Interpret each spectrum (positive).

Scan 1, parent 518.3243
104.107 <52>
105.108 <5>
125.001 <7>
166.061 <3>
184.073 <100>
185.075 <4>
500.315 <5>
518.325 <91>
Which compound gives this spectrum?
Level 3: LPC 18:3 | C26H48NO7P | [M+H]+. Double-bond position and branching are not determined. RT = 369 s.
Peaks:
- 104.107 = C5H14NO+
- 125.001 = C2H6O4P+
- 184.073 = C5H15NO4P+
- 500.315 = C26H47NO6P+ (loss of H2O)
- 518.325 = C26H49NO7P+ (precursor)

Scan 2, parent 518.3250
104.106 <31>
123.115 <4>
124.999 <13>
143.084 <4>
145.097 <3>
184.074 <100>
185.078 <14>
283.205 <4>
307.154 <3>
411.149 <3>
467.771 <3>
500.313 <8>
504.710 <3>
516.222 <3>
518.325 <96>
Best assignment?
[M+H]+ of LPC 18:3, C26H48NO7P (rule-based lipid annotation). The chain is known only by its carbons and double bonds. RT = 370 s.
Peaks:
- 104.106 = C5H14NO+
- 124.999 = C2H6O4P+
- 184.074 = C5H15NO4P+
- 500.313 = C26H47NO6P+ (loss of H2O)
- 518.325 = C26H49NO7P+ (precursor)

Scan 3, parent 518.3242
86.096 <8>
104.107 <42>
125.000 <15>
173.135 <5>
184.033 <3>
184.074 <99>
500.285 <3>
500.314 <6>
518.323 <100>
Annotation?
lysophosphatidylcholine; LPC 18:3; C26H48NO7P; [M+H]+. RT = 374 s.
Peaks:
- 86.096 = C5H12N+
- 104.107 = C5H14NO+
- 125.000 = C2H6O4P+
- 184.074 = C5H15NO4P+
- 500.314 = C26H47NO6P+ (loss of H2O)
- 518.323 = C26H49NO7P+ (precursor)

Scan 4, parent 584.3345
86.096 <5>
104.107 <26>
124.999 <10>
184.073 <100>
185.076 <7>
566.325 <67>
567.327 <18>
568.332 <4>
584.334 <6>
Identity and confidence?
C30H51NO8P+; most likely C30H50NO8P as [M+H]+. No structure assigned. (p = 0.95). RT = 375 s.
Peaks:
- 86.096 = C5H12N+
- 104.107 = C5H14NO+
- 124.999 = C2H6O4P+
- 184.073 = C5H15NO4P+
- 566.325 = C30H49NO7P+ (loss of H2O)
- 584.334 = C30H51NO8P+ (precursor)

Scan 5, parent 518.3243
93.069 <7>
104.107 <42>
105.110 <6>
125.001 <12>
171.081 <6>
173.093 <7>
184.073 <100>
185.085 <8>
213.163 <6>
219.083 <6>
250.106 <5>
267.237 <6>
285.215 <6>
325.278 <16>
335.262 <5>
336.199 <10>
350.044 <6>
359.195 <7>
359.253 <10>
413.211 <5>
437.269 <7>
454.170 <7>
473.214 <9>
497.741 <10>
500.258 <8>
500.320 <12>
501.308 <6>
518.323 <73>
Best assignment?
Level 3: LPC 18:3 | C26H48NO7P | [M+H]+. The chain is known only by its carbons and double bonds. RT = 376 s.
Peaks:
- 93.069 = C7H9+
- 104.107 = C5H14NO+
- 125.001 = C2H6O4P+
- 171.081 = C12H11O+
- 184.073 = C5H15NO4P+
- 213.163 = C16H21+
- 518.323 = C26H49NO7P+ (precursor)

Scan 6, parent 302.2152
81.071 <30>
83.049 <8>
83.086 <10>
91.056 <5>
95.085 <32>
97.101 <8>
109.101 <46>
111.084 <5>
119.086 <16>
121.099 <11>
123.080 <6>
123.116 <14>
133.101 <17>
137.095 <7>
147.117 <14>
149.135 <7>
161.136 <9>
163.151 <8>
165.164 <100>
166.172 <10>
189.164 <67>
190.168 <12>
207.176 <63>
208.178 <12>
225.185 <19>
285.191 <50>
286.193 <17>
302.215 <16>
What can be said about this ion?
Ion formula C16H32NO2S+; adduct and structure open. (p = 0.97). RT = 376 s.
Peaks:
- 81.071 = C6H9+
- 83.049 = C5H7O+
- 83.086 = C6H11+
- 95.085 = C7H11+
- 97.101 = C7H13+
- 109.101 = C8H13+
- 119.086 = C9H11+
- 123.080 = C8H11O+
- 133.101 = C10H13+
- 147.117 = C11H15+
- 161.136 = C9H21S+
- 165.164 = C12H21+
- 189.164 = C14H21+
- 225.185 = C14H25O2+ (loss of C2H7NS)
- 302.215 = C16H32NO2S+ (precursor)

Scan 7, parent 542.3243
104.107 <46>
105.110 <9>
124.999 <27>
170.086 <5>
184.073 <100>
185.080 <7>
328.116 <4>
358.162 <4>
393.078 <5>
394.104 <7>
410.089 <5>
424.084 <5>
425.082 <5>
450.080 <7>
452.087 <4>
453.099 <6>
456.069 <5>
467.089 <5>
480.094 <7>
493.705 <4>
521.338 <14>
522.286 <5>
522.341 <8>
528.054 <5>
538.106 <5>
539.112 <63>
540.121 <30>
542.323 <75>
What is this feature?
[M+H]+ of LPC 20:5, C28H48NO7P (rule-based lipid annotation). RT = 376 s.
Peaks:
- 104.107 = C5H14NO+
- 184.073 = C5H15NO4P+
- 185.080 = C9H13O4+
- 542.323 = C28H49NO7P+ (precursor)

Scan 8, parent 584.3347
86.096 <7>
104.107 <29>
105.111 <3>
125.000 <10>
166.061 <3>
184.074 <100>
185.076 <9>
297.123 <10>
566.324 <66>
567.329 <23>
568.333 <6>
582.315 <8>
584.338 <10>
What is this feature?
C30H51NO8P+; most likely C30H50NO8P as [M+H]+. No structure assigned. Likely class: Glycerophospholipids. (p = 0.95). RT = 377 s.
Peaks:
- 86.096 = C5H12N+
- 104.107 = C5H14NO+
- 125.000 = C2H6O4P+
- 184.074 = C5H15NO4P+
- 566.324 = C30H49NO7P+ (loss of H2O)
- 584.338 = C30H51NO8P+ (precursor)

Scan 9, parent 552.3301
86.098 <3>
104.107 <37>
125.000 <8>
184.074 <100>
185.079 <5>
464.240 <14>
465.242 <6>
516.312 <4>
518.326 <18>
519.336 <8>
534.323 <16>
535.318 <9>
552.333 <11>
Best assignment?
C26H51NO9P+; most likely C26H50NO9P as [M+H]+. No structure assigned. (p = 0.96). RT = 379 s.
Peaks:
- 104.107 = C5H14NO+
- 125.000 = C2H6O4P+
- 184.074 = C5H15NO4P+
- 464.240 = C21H39NO8P+ (loss of C5H12O)
- 552.333 = C26H51NO9P+ (precursor)

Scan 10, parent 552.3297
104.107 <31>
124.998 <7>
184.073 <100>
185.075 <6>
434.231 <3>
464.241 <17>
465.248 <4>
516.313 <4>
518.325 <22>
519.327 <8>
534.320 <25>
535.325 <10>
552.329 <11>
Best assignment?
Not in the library, but it fragments like LPC 18:2 offset by +31.9898 = +O2. That gives C26H50NO9P ([M+H]+). Most simply two more oxygens, position undetermined. The formula is firmer than the structure. RT = 380 s.
Peaks:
- 104.107 = C5H14NO+
- 184.073 = C5H15NO4P+
- 534.320 = C26H49NO8P+ (loss of H2O)
- 552.329 = C26H51NO9P+ (precursor)

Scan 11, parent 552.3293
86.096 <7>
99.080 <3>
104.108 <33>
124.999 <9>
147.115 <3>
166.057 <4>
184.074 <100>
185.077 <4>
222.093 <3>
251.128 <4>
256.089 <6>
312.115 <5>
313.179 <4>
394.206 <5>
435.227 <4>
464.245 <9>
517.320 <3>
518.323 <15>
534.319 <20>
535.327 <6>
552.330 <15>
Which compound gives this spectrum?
C26H51NO9P+; most likely C26H50NO9P as [M+H]+. No structure assigned. (p = 0.90). RT = 382 s.
Peaks:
- 86.096 = C5H12N+
- 104.108 = C5H14NO+
- 124.999 = C2H6O4P+
- 184.074 = C5H15NO4P+
- 251.128 = C14H19O4+
- 534.319 = C26H49NO8P+ (loss of H2O)
- 552.330 = C26H51NO9P+ (precursor)

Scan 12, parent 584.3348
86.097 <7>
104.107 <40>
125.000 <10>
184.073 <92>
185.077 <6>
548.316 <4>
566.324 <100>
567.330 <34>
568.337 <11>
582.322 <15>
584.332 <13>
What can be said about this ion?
C30H51NO8P+; most likely C30H50NO8P as [M+H]+. No structure assigned. Likely class: Glycerophospholipids. (p = 0.95). RT = 383 s.
Peaks:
- 86.097 = C5H12N+
- 104.107 = C5H14NO+
- 125.000 = C2H6O4P+
- 184.073 = C5H15NO4P+
- 566.324 = C30H49NO7P+ (loss of H2O)
- 584.332 = C30H51NO8P+ (precursor)

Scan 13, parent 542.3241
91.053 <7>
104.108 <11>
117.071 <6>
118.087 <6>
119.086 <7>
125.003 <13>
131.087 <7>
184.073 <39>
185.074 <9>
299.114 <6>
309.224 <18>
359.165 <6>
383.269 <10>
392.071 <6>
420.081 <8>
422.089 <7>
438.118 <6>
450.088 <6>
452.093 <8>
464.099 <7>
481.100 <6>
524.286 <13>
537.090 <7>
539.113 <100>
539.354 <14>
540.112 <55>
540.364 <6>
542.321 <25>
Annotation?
Level 3: LPC 20:5 | C28H48NO7P | [M+H]+. RT = 384 s.
Peaks:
- 117.071 = C9H9+
- 118.087 = C5H12NO2+
- 119.086 = C9H11+
- 184.073 = C5H15NO4P+
- 542.321 = C28H49NO7P+ (precursor)

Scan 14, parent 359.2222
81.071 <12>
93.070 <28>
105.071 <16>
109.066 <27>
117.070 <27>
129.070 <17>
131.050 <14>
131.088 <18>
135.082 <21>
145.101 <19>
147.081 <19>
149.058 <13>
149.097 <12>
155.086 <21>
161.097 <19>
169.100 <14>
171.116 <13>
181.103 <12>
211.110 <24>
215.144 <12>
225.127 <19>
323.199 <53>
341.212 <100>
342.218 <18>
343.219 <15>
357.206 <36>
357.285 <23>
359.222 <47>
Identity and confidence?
Ion formula C22H31O4+; adduct and structure open. (p = 1.00). RT = 385 s.
Possible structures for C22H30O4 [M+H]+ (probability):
- 0.26 Canrenoic acid, CC12CCC(=O)C=C1C=CC1C2CCC2(C)C1CCC2(O)CCC(=O)O
- 0.74 other
Peaks:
- 81.071 = C6H9+
- 93.070 = C7H9+
- 109.066 = C7H9O+
- 117.070 = C9H9+
- 129.070 = C10H9+
- 131.050 = C9H7O+
- 145.101 = C11H13+
- 147.081 = C10H11O+
- 149.097 = C10H13O+
- 155.086 = C12H11+
- 161.097 = C11H13O+
- 225.127 = C16H17O+
- 341.212 = C22H29O3+ (loss of H2O)
- 342.218 = C22H30O3+•
- 359.222 = C22H31O4+ (precursor)

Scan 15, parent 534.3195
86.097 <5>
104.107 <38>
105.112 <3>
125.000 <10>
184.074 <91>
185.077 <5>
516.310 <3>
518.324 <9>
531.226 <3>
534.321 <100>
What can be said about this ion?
Ion formula C26H49NO8P+; adduct and structure open. (p = 1.00). RT = 385 s.
Peaks:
- 86.097 = C5H12N+
- 104.107 = C5H14NO+
- 125.000 = C2H6O4P+
- 184.074 = C5H15NO4P+
- 534.321 = C26H49NO8P+ (precursor)

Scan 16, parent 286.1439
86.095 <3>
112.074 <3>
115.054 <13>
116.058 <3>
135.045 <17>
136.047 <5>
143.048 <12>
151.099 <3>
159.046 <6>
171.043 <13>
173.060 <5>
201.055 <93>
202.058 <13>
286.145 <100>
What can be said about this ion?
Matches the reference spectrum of Piperine. Formula C17H19NO3, ion [M+H]+, structure O=C(C=CC=Cc1ccc2c(c1)OCO2)N1CCCCC1. RT = 385 s.
Peaks:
- 115.054 = C9H7+
- 135.045 = C8H7O2+
- 143.048 = C10H7O+
- 171.043 = C11H7O2+
- 173.060 = C11H9O2+ (piece *C=CC=Cc1ccc2c(c1)OCO2)
- 201.055 = C12H9O3+ (piece *C(=O)C=CC=Cc1ccc2c(c1)OCO2)
- 286.145 = C17H20NO3+ (precursor)

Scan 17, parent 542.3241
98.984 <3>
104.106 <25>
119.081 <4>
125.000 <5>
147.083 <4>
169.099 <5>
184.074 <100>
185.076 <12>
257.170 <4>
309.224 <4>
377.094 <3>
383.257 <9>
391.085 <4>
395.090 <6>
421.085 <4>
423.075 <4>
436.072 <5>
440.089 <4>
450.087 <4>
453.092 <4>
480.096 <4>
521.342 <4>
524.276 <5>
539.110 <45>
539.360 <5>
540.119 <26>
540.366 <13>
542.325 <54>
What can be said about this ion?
[M+H]+ of LPC 20:5, C28H48NO7P (rule-based lipid annotation). RT = 386 s.
Peaks:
- 104.106 = C5H14NO+
- 125.000 = C2H6O4P+
- 169.099 = C6H18O3P+
- 184.074 = C5H15NO4P+
- 542.325 = C28H49NO7P+ (precursor)

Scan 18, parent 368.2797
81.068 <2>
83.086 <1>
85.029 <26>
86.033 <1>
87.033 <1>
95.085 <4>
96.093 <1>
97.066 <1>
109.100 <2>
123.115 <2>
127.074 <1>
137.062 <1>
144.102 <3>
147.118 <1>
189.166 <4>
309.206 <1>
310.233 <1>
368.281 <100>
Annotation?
Fragments are those of a acylcarnitine. Mass fits CAR 14:2, C21H37NO4, as [M+H]+. RT = 387 s.
Peaks:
- 83.086 = C6H11+
- 85.029 = C4H5O2+
- 95.085 = C7H11+
- 144.102 = C7H14NO2+
- 147.118 = C11H15+
- 309.206 = C18H29O4+ (loss of C3H9N)
- 368.281 = C21H38NO4+ (precursor)

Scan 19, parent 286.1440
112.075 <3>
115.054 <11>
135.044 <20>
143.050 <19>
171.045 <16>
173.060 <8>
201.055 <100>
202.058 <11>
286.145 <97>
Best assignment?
[M+H]+, C17H19NO3, O=C(C=CC=Cc1ccc2c(c1)OCO2)N1CCCCC1, Piperine [level 2]. RT = 388 s.
Peaks:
- 112.075 = C6H10NO+ (piece *C(=O)N1CCCCC1)
- 115.054 = C9H7+
- 135.044 = C8H7O2+
- 143.050 = C10H7O+
- 171.045 = C11H7O2+
- 173.060 = C11H9O2+ (piece *C=CC=Cc1ccc2c(c1)OCO2)
- 201.055 = C12H9O3+ (piece *C(=O)C=CC=Cc1ccc2c(c1)OCO2)
- 286.145 = C17H20NO3+ (precursor)

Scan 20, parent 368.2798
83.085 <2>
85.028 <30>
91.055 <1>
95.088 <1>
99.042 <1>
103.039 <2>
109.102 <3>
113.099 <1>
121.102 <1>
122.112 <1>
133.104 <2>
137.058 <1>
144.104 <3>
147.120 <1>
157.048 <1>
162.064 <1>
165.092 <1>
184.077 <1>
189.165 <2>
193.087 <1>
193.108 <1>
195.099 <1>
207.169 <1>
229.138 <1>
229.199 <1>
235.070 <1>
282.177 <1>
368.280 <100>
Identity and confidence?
Ion formula C21H38NO4+; adduct and structure open. (p = 0.96). RT = 388 s.
Peaks:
- 83.085 = C6H11+
- 85.028 = C4H5O2+
- 91.055 = C7H7+
- 103.039 = C4H7O3+
- 165.092 = C10H13O2+
- 368.280 = C21H38NO4+ (precursor)

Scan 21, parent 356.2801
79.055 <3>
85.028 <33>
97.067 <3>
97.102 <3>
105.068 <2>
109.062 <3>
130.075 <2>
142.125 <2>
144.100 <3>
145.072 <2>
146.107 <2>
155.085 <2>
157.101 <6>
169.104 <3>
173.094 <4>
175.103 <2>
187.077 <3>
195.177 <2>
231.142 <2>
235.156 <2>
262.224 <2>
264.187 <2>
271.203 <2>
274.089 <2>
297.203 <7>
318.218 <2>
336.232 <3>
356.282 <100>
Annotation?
Ion formula C20H38NO4+; adduct and structure open. (p = 0.93). RT = 388 s.
Peaks:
- 79.055 = C6H7+
- 85.028 = C4H5O2+
- 97.102 = C7H13+
- 157.101 = C12H13+
- 356.282 = C20H38NO4+ (precursor)

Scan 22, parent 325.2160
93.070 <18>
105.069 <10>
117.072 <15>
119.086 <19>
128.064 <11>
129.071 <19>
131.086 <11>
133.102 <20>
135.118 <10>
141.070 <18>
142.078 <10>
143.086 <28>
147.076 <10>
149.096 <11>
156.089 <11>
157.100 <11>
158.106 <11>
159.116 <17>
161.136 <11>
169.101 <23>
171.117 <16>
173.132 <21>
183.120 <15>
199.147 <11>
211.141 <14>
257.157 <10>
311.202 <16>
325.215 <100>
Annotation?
Ion formula C22H29O2+; adduct and structure open. (p = 0.98). RT = 390 s.
Peaks:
- 93.070 = C7H9+
- 119.086 = C9H11+
- 129.071 = C10H9+
- 131.086 = C10H11+
- 141.070 = C11H9+
- 142.078 = C11H10+•
- 143.086 = C11H11+
- 149.096 = C10H13O+
- 157.100 = C12H13+
- 159.116 = C12H15+
- 169.101 = C13H13+
- 171.117 = C13H15+
- 173.132 = C13H17+
- 199.147 = C15H19+
- 325.215 = C22H29O2+ (precursor)

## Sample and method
Species: Homo sapiens
MS platform: maXis 4G
Preparation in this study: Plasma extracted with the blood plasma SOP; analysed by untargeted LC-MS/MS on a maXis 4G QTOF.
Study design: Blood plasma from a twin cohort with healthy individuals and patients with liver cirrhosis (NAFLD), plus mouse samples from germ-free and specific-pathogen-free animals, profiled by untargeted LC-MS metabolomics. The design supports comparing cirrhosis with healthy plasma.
Sample metadata: material: blood plasma; clinical group: healthy
Project: Nobel twin study blood plasma
Keywords: blood, serum, twins, NAFLD, Cirrhosis
Repository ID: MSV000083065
